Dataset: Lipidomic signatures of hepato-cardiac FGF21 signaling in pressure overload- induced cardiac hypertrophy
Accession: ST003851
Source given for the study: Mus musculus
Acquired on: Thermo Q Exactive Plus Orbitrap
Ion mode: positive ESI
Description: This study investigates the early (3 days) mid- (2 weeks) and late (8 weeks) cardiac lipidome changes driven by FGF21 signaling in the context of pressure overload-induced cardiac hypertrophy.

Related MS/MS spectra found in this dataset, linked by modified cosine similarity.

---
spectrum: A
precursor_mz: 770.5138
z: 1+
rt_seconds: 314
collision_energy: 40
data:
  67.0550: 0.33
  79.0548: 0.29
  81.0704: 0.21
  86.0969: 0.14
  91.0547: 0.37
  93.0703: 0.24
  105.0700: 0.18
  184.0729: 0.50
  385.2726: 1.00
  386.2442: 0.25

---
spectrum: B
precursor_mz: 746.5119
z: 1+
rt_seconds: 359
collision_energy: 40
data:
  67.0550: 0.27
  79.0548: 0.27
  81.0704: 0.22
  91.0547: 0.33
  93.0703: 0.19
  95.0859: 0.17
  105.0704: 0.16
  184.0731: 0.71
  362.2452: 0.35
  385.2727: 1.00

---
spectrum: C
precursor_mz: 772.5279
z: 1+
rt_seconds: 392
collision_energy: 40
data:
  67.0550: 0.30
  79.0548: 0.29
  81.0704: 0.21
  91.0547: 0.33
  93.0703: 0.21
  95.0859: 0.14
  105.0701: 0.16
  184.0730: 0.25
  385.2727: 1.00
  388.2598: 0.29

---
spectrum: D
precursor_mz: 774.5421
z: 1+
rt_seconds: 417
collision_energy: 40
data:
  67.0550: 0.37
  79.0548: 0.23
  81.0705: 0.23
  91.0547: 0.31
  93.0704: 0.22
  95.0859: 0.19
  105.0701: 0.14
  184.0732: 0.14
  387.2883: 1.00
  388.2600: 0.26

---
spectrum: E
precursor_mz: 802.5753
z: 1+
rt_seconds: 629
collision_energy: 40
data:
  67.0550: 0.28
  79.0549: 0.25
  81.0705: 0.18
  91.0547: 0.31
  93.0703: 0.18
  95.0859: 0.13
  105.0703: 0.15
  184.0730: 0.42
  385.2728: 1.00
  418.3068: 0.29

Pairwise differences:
E vs C: delta m/z 30.0474, +C2H6
C vs A: delta m/z 2.0140, +H2
D vs C: delta m/z 2.0142, +H2
C vs B: delta m/z 26.0160, +C2H2

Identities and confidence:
C: Tentative: PE O-40:9 (C45H74NO7P, [M+H]+). Compound class: ether phosphatidylethanolamine.
E: Composition C47H81NO7P+; not identified further. Likely class: Glycerophospholipids.
A: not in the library; C45H72NO7P as [M+H]+, related to C by -H2. Probably two fewer hydrogens (one more ring or double bond); the site is not known.
D: Composition C45H77NO7P+; not identified further. Likely class: Glycerophospholipids.
B: Composition C43H73NO7P+; not identified further. Likely class: Glycerophospholipids.
